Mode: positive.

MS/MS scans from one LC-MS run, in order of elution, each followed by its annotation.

{"spectrum": 1, "pepmass": 112.1122, "precursor_charge": "1+", "rt_s": 14, "m_z": [55.055, 56.965, 70.013, 70.065, 79.018, 84.081, 88.023, 95.060, 102.022, 107.001, 112.112], "abundance": [2, 6, 2, 16, 11, 19, 6, 8, 2, 2, 100], "ann": ["C4H7+ loss of C3H7N", "", "", "C4H8N+ loss of C3H6", "", "C5H10N+ loss of C2H4", "", "", "", "", "precursor"]}
Call: The ion is C7H14N+. Possibly formed in the source. (p = 0.98)

{"spectrum": 2, "pepmass": 331.1610, "precursor_charge": "1+", "rt_s": 19, "m_z": [70.065, 72.081, 84.045, 84.081, 86.097, 114.066, 116.071, 129.102, 130.050, 130.086, 133.061, 147.077, 147.113, 150.058, 157.097, 157.134, 171.113, 171.149, 173.092, 184.063, 185.092, 187.108, 199.108, 199.144, 217.118, 230.114, 231.098, 244.131, 245.113, 255.098, 285.178, 297.107, 313.149, 314.087, 314.134, 331.158], "abundance": [100, 27, 6, 36, 16, 49, 12, 14, 6, 23, 11, 8, 22, 6, 20, 14, 6, 16, 6, 11, 14, 7, 7, 6, 15, 6, 11, 5, 6, 12, 6, 8, 6, 6, 8, 12], "ann": ["C4H8N+", "C4H10N+", "C4H6NO+", "C5H10N+", "C5H12N+", "C4H8N3O+", "", "C6H13N2O+", "C5H8NO3+", "C6H12NO2+", "C4H9N2O3+", "C5H11N2O3+", "C6H15N2O2+", "", "C7H13N2O2+", "C8H17N2O+", "C8H15N2O2+", "C9H19N2O+", "C7H13N2O3+", "C11H8N2O+•", "C8H13N2O3+", "C8H15N2O3+", "C9H15N2O3+", "C10H19N2O2+", "C9H17N2O4+", "C9H16N3O4+", "C9H15N2O5+", "", "C10H17N2O5+ loss of C3H6N2O", "C11H15N2O5+ loss of C2H8N2O", "", "", "", "", "C13H20N3O6+ loss of NH3", "precursor"]}
Call: C13H23N4O6+; most likely C13H22N4O6 as [M+H]+. No structure assigned. (p = 0.79)

{"spectrum": 3, "pepmass": 159.0766, "precursor_charge": "1+", "rt_s": 21, "m_z": [58.066, 60.081, 70.065, 86.060, 86.097, 101.060, 113.071, 113.964, 114.055, 115.087, 116.071, 159.077], "abundance": [4, 13, 100, 5, 5, 14, 67, 5, 15, 6, 5, 14], "ann": ["C3H8N+", "C3H10N+ loss of C3HNO3", "C4H8N+ loss of C2H3NO3", "C4H8NO+ loss of C2H3NO2", "", "C5H9O2+ loss of CH2N2O", "C5H9N2O+ loss of CH2O2", "", "C5H8NO2+ loss of CH3NO", "C5H11N2O+ loss of CO2", "C5H10NO2+ loss of HNCO", "precursor"]}
Call: The ion is C6H11N2O3+. (p = 1.00)

{"spectrum": 4, "pepmass": 290.1708, "precursor_charge": "1+", "rt_s": 26, "m_z": [60.045, 69.070, 72.081, 74.060, 86.097, 120.066, 136.062, 143.118, 145.097, 152.057, 159.077, 171.113, 177.087, 272.160], "abundance": [5, 4, 6, 5, 100, 10, 5, 5, 5, 6, 37, 11, 10, 12], "ann": ["C2H6NO+", "C5H9+", "C4H10N+", "", "C5H12N+", "", "", "C7H15N2O+", "C6H13N2O2+", "", "C6H11N2O3+", "C8H15N2O2+", "C6H13N2O4+", "C12H22N3O4+ loss of H2O"]}
Call: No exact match. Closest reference: Leu-Glu, CC(C)CC(N)C(=O)NC(CCC(=O)O)C(=O)O ([M+H]+ 261.1445), shifted by +29.0265 (+CH3N). Formula C12H23N3O5, [M+H]+. The formula is firmer than the structure.

{"spectrum": 5, "pepmass": 360.2134, "precursor_charge": "1+", "rt_s": 34, "m_z": [70.065, 72.081, 84.081, 86.097, 129.102, 148.061, 185.165, 213.160, 247.130], "abundance": [8, 36, 7, 100, 5, 12, 63, 21, 5], "ann": ["C4H8N+", "C4H10N+", "C5H10N+", "C5H12N+", "C6H13N2O+", "C5H10NO4+", "C10H21N2O+", "", "C10H19N2O5+"]}
Call: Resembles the [M+H]+ spectrum of Leu-Glu (CC(C)CC(N)C(=O)NC(CCC(=O)O)C(=O)O, m/z 261.1445); the precursor differs by +C5H9NO. That gives C16H29N3O6 ([M+H]+). The link is tentative.

{"spectrum": 6, "pepmass": 338.1351, "precursor_charge": "1+", "rt_s": 40, "m_z": [70.065, 72.081, 81.034, 84.045, 84.081, 86.096, 120.081, 121.084, 130.087, 177.102, 178.106, 205.097], "abundance": [7, 11, 17, 4, 10, 13, 100, 6, 5, 91, 7, 12], "ann": ["C4H8N+", "C4H10N+", "C5H5O+", "C4H6NO+", "C5H10N+", "C5H12N+", "C8H10N+", "", "C6H12NO2+", "C10H13N2O+", "", "C11H13N2O2+"]}
Call: C15H20N3O6+; most likely C15H19N3O6 as [M+H]+. No structure assigned. (p = 0.98).
Ranked candidates for C15H19N3O6 [M+H]+: Gly-Phe-Asp, NCC(=O)NC(Cc1ccccc1)C(=O)NC(CC(=O)O)C(=O)O 0.49; something else 0.51

{"spectrum": 7, "pepmass": 415.2564, "precursor_charge": "1+", "rt_s": 41, "m_z": [70.065, 72.081, 84.081, 86.096, 141.102, 169.098, 169.134, 171.150, 183.150, 187.107, 199.108, 215.140, 217.119], "abundance": [97, 23, 6, 21, 10, 13, 5, 11, 7, 24, 6, 6, 100], "ann": ["C4H8N+", "C4H10N+", "C5H10N+", "C5H12N+", "C7H13N2O+", "C8H13N2O2+", "C9H17N2O+", "C9H19N2O+", "C10H19N2O+", "C8H15N2O3+", "C9H15N2O3+", "C10H19N2O3+", "C9H17N2O4+"]}
Call: C19H35N4O6+; most likely C19H34N4O6 as [M+H]+. No structure assigned. (p = 0.95).
Ranked candidates for C19H34N4O6 [M+H]+: CC(C)C(N)C(=O)NC(C(=O)N1CCCC1C(=O)NC(C(=O)O)C(C)O)C(C)C (in silico) 0.20; something else 0.80

{"spectrum": 8, "pepmass": 543.2776, "precursor_charge": "1+", "rt_s": 42, "m_z": [70.065, 86.097, 167.082, 170.045, 184.108, 187.072, 204.098, 212.103, 213.087, 215.140, 238.119, 243.134, 284.124, 301.150, 302.155], "abundance": [71, 24, 8, 6, 10, 16, 22, 36, 4, 8, 5, 5, 16, 100, 7], "ann": ["C4H8N+", "C5H12N+", "C8H11N2O2+", "C7H8NO4+", "C8H14N3O2+", "C7H11N2O4+", "C7H14N3O4+", "C9H14N3O3+", "C9H13N2O4+", "C10H19N2O3+", "C11H16N3O3+", "C11H19N2O4+", "C12H18N3O5+", "", ""]}
Call: C23H39N6O9+; most likely C23H38N6O9 as [M+H]+. No structure assigned. (p = 0.91)

{"spectrum": 9, "pepmass": 352.1854, "precursor_charge": "1+", "rt_s": 50, "m_z": [70.066, 72.081, 74.060, 75.056, 84.045, 84.081, 86.097, 102.055, 120.081, 129.102, 130.049, 130.086, 136.076, 148.060, 152.034, 169.061, 173.129, 177.102, 186.088, 205.098, 219.150, 240.095, 249.160, 352.186], "abundance": [15, 29, 9, 20, 14, 19, 32, 10, 100, 16, 10, 4, 31, 25, 11, 19, 13, 54, 14, 5, 13, 10, 5, 15], "ann": ["C4H8N+", "C4H10N+", "C3H8NO+", "C2H7N2O+", "C4H6NO+", "C5H10N+", "C5H12N+", "C4H8NO2+", "C8H10N+", "C6H13N2O+", "C5H8NO3+", "C6H12NO2+", "C8H10NO+", "C5H10NO4+", "C7H6NO3+", "C7H9N2O3+", "C8H17N2O2+", "C10H13N2O+", "C7H12N3O3+", "C11H13N2O2+", "C13H19N2O+", "", "C14H21N2O2+", "precursor"]}
Call: C17H26N3O5+; most likely C17H25N3O5 as [M+H]+. No structure assigned. (p = 0.99)

{"spectrum": 10, "pepmass": 249.1233, "precursor_charge": "1+", "rt_s": 65, "m_z": [69.070, 70.065, 72.081, 84.045, 84.081, 86.097, 102.055, 104.053, 110.071, 120.081, 130.065, 132.081, 136.076, 144.081, 156.077, 158.097, 168.081, 172.076, 175.117, 188.071, 192.911, 196.077, 199.182, 202.088, 202.218, 203.090, 214.087, 231.112, 232.097], "abundance": [7, 12, 46, 6, 23, 100, 6, 8, 9, 20, 7, 6, 7, 42, 11, 62, 8, 35, 6, 10, 6, 11, 6, 20, 5, 10, 29, 12, 79], "ann": ["C5H9+", "C4H8N+", "C4H10N+", "C4H6NO+", "C5H10N+", "C5H12N+", "C4H8NO2+", "", "", "C8H10N+", "C9H8N+", "C9H10N+", "C8H10NO+", "C10H10N+", "", "C11H12N+ loss of C2H5NO3", "C12H10N+ loss of CH7NO3", "C11H10NO+ loss of C2H7NO2", "", "C11H10NO2+ loss of C2H7NO", "", "C13H10NO+ loss of 2 H2O + NH3", "", "", "", "", "C13H12NO2+ loss of H2O + NH3", "C13H15N2O2+ loss of H2O", "C13H14NO3+ loss of NH3"]}
Call: C13H17N2O3+; most likely C13H16N2O3 as [M+H]+. No structure assigned. (p = 0.76)

{"spectrum": 11, "pepmass": 486.2560, "precursor_charge": "1+", "rt_s": 67, "m_z": [70.065, 72.081, 75.101, 84.045, 84.081, 86.097, 101.071, 153.848, 155.081, 183.150, 187.108, 211.144, 247.129, 281.733, 326.170, 344.181, 405.347], "abundance": [100, 6, 4, 6, 5, 21, 8, 4, 6, 50, 25, 31, 8, 4, 5, 41, 5], "ann": ["C4H8N+", "C4H10N+", "", "C4H6NO+", "C5H10N+", "C5H12N+", "C4H9N2O+", "", "C7H11N2O2+", "C10H19N2O+", "C8H15N2O3+", "C11H19N2O2+", "C10H19N2O5+", "", "C15H24N3O5+", "C15H26N3O6+", ""]}
Call: C21H36N5O8+; most likely C21H35N5O8 as [M+H]+. No structure assigned. (p = 0.95)

{"spectrum": 12, "pepmass": 272.2330, "precursor_charge": "1+", "rt_s": 69, "m_z": [70.065, 72.081, 84.044, 84.081, 84.960, 86.096, 100.076, 129.102, 156.138, 171.149, 192.911, 212.176, 220.906, 248.900, 272.233], "abundance": [27, 12, 4, 12, 13, 36, 100, 5, 9, 9, 11, 14, 5, 5, 73], "ann": ["C4H8N+", "C4H10N+", "C4H6NO+", "C5H10N+", "", "C5H12N+", "C5H10NO+", "C6H13N2O+", "C9H18NO+", "C9H19N2O+", "", "C11H22N3O+ loss of C3H8O", "", "", "precursor"]}
Call: The ion is C14H30N3O2+. (p = 0.93)

{"spectrum": 13, "pepmass": 255.1447, "precursor_charge": "1+", "rt_s": 70, "m_z": [70.066, 72.081, 84.044, 84.081, 84.960, 86.097, 110.071, 112.051, 120.081, 156.077, 176.938, 213.923, 232.928, 250.938, 255.144], "abundance": [10, 10, 5, 11, 12, 23, 54, 100, 18, 5, 5, 14, 13, 5, 11], "ann": ["C4H8N+", "C4H10N+", "C4H6NO+", "C5H10N+", "", "C5H12N+", "C5H8N3+", "C4H6N3O+", "C8H10N+", "C6H10N3O2+ loss of C5H9NO", "", "", "", "", "precursor"]}
Call: C11H19N4O3+; most likely C11H18N4O3 as [M+H]+. No structure assigned. (p = 0.96).
Ranked candidates for C11H18N4O3 [M+H]+: histidyl-dl-valine, CC(C)C(NC(=O)C(N)Cc1cnc[nH]1)C(=O)O 0.23; something else 0.77

{"spectrum": 14, "pepmass": 447.2089, "precursor_charge": "1+", "rt_s": 72, "m_z": [70.066, 72.081, 84.045, 84.081, 86.097, 102.055, 124.040, 130.050, 132.102, 141.066, 143.118, 147.077, 159.077, 159.113, 187.072, 197.129, 201.124, 215.140, 217.082, 219.134, 229.118, 243.134, 245.078, 260.161, 263.106, 299.303, 316.115], "abundance": [16, 47, 18, 4, 100, 31, 5, 16, 23, 27, 5, 25, 24, 9, 25, 18, 9, 19, 4, 5, 7, 41, 6, 6, 6, 4, 7], "ann": ["C4H8N+", "C4H10N+", "C4H6NO+", "C5H10N+", "C5H12N+", "C4H8NO2+", "C6H6NO2+", "C5H8NO3+", "C6H14NO2+", "C6H9N2O2+", "C7H15N2O+", "C5H11N2O3+", "C6H11N2O3+", "C7H15N2O2+", "C7H11N2O4+", "C10H17N2O2+", "C9H17N2O3+", "C10H19N2O3+", "C8H13N2O5+", "C9H19N2O4+", "C10H17N2O4+", "C11H19N2O4+", "C9H13N2O6+", "C11H22N3O4+", "", "", "C12H18N3O7+"]}
Call: C18H31N4O9+; most likely C18H30N4O9 as [M+H]+. No structure assigned. (p = 0.91)

{"spectrum": 15, "pepmass": 346.1797, "precursor_charge": "1+", "rt_s": 77, "m_z": [70.065, 72.081, 84.044, 84.081, 86.097, 102.055, 118.087, 129.102, 143.118, 169.134, 183.113, 197.128, 199.181, 201.123, 227.176, 229.118, 247.111, 346.178], "abundance": [75, 100, 7, 6, 94, 9, 7, 6, 6, 13, 16, 9, 38, 41, 9, 42, 52, 5], "ann": ["C4H8N+", "C4H10N+", "C4H6NO+", "C5H10N+", "C5H12N+", "C4H8NO2+", "C5H12NO2+", "C6H13N2O+", "C7H15N2O+", "C9H17N2O+", "C9H15N2O2+", "C10H17N2O2+", "C11H23N2O+", "C9H17N2O3+", "C12H23N2O2+", "C10H17N2O4+", "C10H19N2O3S+ loss of C5H9NO", "precursor"]}
Call: C15H28N3O4S+; most likely C15H27N3O4S as [M+H]+. No structure assigned. Likely class: Carboxylic acids and derivatives. (p = 0.96).
Ranked candidates for C15H27N3O4S [M+H]+: Pro-Val-Met, CSCCC(NC(=O)C(NC(=O)C1CCCN1)C(C)C)C(=O)O 0.08; Pro-Met-Val, CSCCC(NC(=O)C1CCCN1)C(=O)NC(C(=O)O)C(C)C 0.03; something else 0.89

{"spectrum": 16, "pepmass": 470.1408, "precursor_charge": "1+", "rt_s": 87, "m_z": [70.066, 72.081, 84.081, 110.071, 120.045, 136.076, 176.057, 295.094, 295.124, 296.098, 313.104, 341.099, 388.115], "abundance": [6, 4, 6, 5, 16, 4, 18, 100, 5, 5, 26, 16, 4], "ann": ["C4H8N+", "C4H10N+", "C5H10N+", "C5H8N3+", "C7H6NO+", "C8H10NO+", "C7H6N5O+", "", "", "", "", "C15H13N6O4+", ""]}
Call: C20H20N7O7+; most likely C20H19N7O7 as [M+H]+. No structure assigned. (p = 0.98).
Ranked candidates for C20H19N7O7 [M+H]+: N=c1nc(O)c2nc(CN(C=O)c3ccc(C(=O)NC(CCC(=O)O)C(=O)O)cc3)cnc2[nH]1 0.45; something else 0.55

{"spectrum": 17, "pepmass": 449.2064, "precursor_charge": "1+", "rt_s": 102, "m_z": [56.050, 61.011, 67.048, 70.065, 72.081, 74.030, 84.044, 86.061, 86.097, 94.012, 102.055, 104.053, 110.061, 118.086, 120.081, 136.076, 155.081, 173.092, 187.107, 187.962, 189.087, 201.087, 201.124, 233.067, 249.126, 279.952], "abundance": [27, 4, 5, 28, 20, 4, 7, 6, 20, 6, 26, 100, 5, 5, 6, 21, 10, 59, 6, 6, 20, 54, 8, 7, 51, 6], "ann": ["C3H6N+", "C2H5S+", "", "C4H8N+", "C4H10N+", "", "C4H6NO+", "C4H8NO+", "C5H12N+", "", "C4H8NO2+", "C4H10NS+", "C6H8NO+", "C5H12NO2+", "C8H10N+", "C8H10NO+", "C7H11N2O2+", "C7H13N2O3+", "C8H15N2O3+", "", "C7H13N2O4+", "C8H13N2O4+", "C9H17N2O3+", "", "C10H21N2O3S+", ""]}
Call: C18H33N4O7S+; most likely C18H32N4O7S as [M+H]+. No structure assigned. Likely class: Carboxylic acids and derivatives. (p = 0.98)

{"spectrum": 18, "pepmass": 482.2731, "precursor_charge": "1+", "rt_s": 102, "m_z": [70.065, 72.081, 86.097, 110.071, 136.076, 138.067, 143.118, 156.077, 177.169, 201.089, 209.140, 233.140, 237.135, 255.145, 302.158, 347.184, 482.269], "abundance": [6, 8, 23, 100, 7, 7, 7, 6, 5, 5, 7, 7, 6, 41, 5, 7, 9], "ann": ["C4H8N+", "C4H10N+", "C5H12N+", "C5H8N3+", "C8H10NO+", "C6H8N3O+", "C7H15N2O+", "C6H10N3O2+", "", "C9H9N6+", "C10H17N4O+", "", "", "C11H19N4O3+", "C10H20N7O4+", "", "precursor"]}
Call: C21H36N7O6+; most likely C21H35N7O6 as [M+H]+. No structure assigned. (p = 0.97).
Ranked candidates for C21H35N7O6 [M+H]+: CCC(C)C(NC(=O)C(N)CC(N)=O)C(=O)NC(Cc1cnc[nH]1)C(=O)NC(C(=O)O)C(C)C (in silico) 0.07; CC(C)CC(NC(=O)C(N)CC(N)=O)C(=O)NC(Cc1cnc[nH]1)C(=O)NC(C(=O)O)C(C)C (in silico) 0.06; something else 0.87
